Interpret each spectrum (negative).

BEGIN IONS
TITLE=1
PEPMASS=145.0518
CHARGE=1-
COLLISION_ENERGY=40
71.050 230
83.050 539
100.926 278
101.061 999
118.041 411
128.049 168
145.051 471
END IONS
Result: The ion is C6H9O4-. (p = 0.92). Observed at 4.2 min.

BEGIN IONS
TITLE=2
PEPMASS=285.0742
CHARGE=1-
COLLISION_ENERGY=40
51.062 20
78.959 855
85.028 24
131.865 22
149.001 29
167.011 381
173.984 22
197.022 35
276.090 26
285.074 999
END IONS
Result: Ion formula probably C9H18O8P-. (p = 0.89). Observed at 4.2 min.

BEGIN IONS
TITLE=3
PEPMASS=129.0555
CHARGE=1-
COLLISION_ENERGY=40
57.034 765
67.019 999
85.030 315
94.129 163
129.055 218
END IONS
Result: The ion is C6H9O3-. (p = 1.00). Observed at 4.2 min.

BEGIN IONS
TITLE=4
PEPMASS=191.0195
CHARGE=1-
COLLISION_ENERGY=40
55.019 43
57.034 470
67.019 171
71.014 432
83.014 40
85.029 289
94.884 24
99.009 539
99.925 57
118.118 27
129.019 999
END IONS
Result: The ion is C6H7O7-. (p = 0.98). Observed at 4.2 min.
Ranked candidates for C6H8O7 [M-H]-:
  Citric acid, O=C(O)CC(O)(CC(=O)O)C(=O)O: 0.43
  Isocitric acid, O=C(O)CC(C(=O)O)C(O)C(=O)O: 0.06
  Glucaro-1,4-lactone, O=C1OC(C(O)C(=O)O)C(O)C1O: 0.06
  none of these: 0.45

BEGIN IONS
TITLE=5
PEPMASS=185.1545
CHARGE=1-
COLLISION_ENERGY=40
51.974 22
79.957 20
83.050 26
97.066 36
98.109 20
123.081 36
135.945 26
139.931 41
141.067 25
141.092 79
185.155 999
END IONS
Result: Ion C11H21O2-, likely [M-H]- of C11H22O2; structure open. (p = 0.94). Observed at 4.2 min.
Ranked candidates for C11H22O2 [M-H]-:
  Undecanoic acid, CCCCCCCCCCC(=O)O: 0.22
  none of these: 0.78

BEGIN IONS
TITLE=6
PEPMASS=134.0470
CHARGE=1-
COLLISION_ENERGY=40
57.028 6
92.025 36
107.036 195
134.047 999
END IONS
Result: The ion is C5H4N5-. May be an in-source fragment. (p = 1.00). Observed at 4.3 min.

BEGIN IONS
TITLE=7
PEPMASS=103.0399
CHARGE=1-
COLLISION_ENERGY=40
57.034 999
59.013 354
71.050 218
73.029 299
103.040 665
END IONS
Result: The ion is C4H7O3-. (p = 1.00). Observed at 4.3 min.

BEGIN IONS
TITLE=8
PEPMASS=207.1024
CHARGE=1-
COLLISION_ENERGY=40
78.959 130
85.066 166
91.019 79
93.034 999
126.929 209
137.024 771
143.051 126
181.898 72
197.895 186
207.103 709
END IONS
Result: Ion C12H15O3-, likely [M-H]- of C12H16O3; structure open. Likely class: Benzene and substituted derivatives. (p = 1.00). Observed at 4.3 min.
Ranked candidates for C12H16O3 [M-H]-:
  Isoamyl salicylate, CC(C)CCOC(=O)c1ccccc1O: 0.32
  Amyl salicylate, CCCCCOC(=O)c1ccccc1O: 0.21
  2-methylbutyl 2-hydroxybenzoate, CCC(C)COC(=O)c1ccccc1O: 0.04
  none of these: 0.43

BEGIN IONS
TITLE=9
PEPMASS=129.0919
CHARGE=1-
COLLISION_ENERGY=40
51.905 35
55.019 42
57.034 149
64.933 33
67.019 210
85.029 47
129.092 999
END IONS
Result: Ion C7H13O2-, likely [M-H]- of C7H14O2; structure open. Likely class: Fatty Acyls. (p = 0.96). Observed at 4.3 min.

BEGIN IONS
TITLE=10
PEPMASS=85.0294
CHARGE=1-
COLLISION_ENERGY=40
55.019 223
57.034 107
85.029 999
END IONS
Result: Ion C4H5O2-, likely [M-H]- of C4H6O2; structure open. (p = 0.99). Observed at 4.3 min.
Ranked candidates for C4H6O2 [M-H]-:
  Methacrylic acid, C=C(C)C(=O)O: 0.33
  Crotonic acid, CC=CC(=O)O: 0.14
  none of these: 0.53

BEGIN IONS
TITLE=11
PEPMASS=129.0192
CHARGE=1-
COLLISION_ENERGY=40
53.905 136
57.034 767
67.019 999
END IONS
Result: The ion is C5H5O4-. (p = 1.00). Observed at 4.4 min.

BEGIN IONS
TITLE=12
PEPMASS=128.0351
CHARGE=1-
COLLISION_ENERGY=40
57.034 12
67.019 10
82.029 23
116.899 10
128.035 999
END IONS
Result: The ion is C5H6NO3-. (p = 0.99). Observed at 4.4 min.

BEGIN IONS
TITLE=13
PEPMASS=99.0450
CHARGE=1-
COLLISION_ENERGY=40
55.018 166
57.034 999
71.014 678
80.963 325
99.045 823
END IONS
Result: Ion C5H7O2-, likely [M-H]- of C5H8O2; structure open. (p = 0.97). Observed at 4.4 min.
Ranked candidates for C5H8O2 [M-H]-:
  penta-1,4-diene-2,4-diol, C=C(O)CC(=C)O: 0.26
  Cyclobutanecarboxylic acid, O=C(O)C1CCC1: 0.14
  Allyl acetate, C=CCOC(C)=O: 0.03
  none of these: 0.57

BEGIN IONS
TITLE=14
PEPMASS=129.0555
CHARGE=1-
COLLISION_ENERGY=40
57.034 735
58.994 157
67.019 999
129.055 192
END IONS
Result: The ion is C6H9O3-. (p = 0.99). Observed at 4.4 min.

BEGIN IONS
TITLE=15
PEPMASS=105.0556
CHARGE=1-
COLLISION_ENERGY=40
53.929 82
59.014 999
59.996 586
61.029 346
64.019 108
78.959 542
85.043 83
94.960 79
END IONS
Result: The ion is C4H9O3-. Another ion of the same compound would help confirm this. (p = 0.98). Observed at 4.4 min.

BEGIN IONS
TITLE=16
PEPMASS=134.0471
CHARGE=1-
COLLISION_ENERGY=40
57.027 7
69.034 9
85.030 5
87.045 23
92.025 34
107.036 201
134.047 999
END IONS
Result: The ion is C5H4N5-. (p = 1.00). Observed at 4.4 min.

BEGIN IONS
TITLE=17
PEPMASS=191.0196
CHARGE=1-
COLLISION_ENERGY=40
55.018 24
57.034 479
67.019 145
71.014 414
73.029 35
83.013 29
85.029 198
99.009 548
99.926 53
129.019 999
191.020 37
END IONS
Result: The ion is C6H7O7-. (p = 0.98). Observed at 4.4 min.
Ranked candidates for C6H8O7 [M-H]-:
  Citric acid, O=C(O)CC(O)(CC(=O)O)C(=O)O: 0.43
  Isocitric acid, O=C(O)CC(C(=O)O)C(O)C(=O)O: 0.06
  Glucaro-1,4-lactone, O=C1OC(C(O)C(=O)O)C(O)C1O: 0.06
  none of these: 0.45

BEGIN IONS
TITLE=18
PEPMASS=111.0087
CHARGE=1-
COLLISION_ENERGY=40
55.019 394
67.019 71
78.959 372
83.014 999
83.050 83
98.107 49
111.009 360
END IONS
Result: Ion C5H3O3-, likely [M-H]- of C5H4O3; structure open. (p = 0.98). Observed at 4.5 min.
Ranked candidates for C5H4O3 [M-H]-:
  2-hydroxyfuran-3-carbaldehyde, O=Cc1ccoc1O: 0.07
  4-hydroxyfuran-2-carbaldehyde, O=Cc1cc(O)co1: 0.06
  3-hydroxyfuran-2-carbaldehyde, O=Cc1occc1O: 0.06
  3-hydroxy-2H-pyran-2-one, O=c1occcc1O: 0.06
  5-hydroxycyclopent-3-ene-1,2-dione, O=C1C=CC(O)C1=O (in silico): 0.03
  none of these: 0.72

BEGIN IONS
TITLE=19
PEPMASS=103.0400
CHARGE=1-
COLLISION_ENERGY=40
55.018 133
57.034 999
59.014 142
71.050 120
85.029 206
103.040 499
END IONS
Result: The ion is C4H7O3-. (p = 1.00). Observed at 4.5 min.

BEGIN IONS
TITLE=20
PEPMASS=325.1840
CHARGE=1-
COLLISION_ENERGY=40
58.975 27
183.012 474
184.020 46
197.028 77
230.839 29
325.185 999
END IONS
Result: Ion C18H29O3S-, likely [M-H]- of C18H30O3S; structure open. Likely class: Benzene and substituted derivatives. (p = 0.98). Observed at 4.5 min.
Ranked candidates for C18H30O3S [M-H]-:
  Dodecylbenzenesulfonic acid, CCCCCCCCCCCCc1ccc(S(=O)(=O)O)cc1: 0.30
  4-dodecan-3-ylbenzenesulfonic acid, CCCCCCCCCC(CC)c1ccc(S(=O)(=O)O)cc1: 0.09
  none of these: 0.61

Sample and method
MS platform: Thermo Q Exactive HF-X Orbitrap
Sample: run type: pooled QC; method: data-dependent MS/MS, negative mode; material: Brain; chromatography: HILIC; SeQuant ZIC- pHILIC (150 x 2.1mm,5um)
Dataset: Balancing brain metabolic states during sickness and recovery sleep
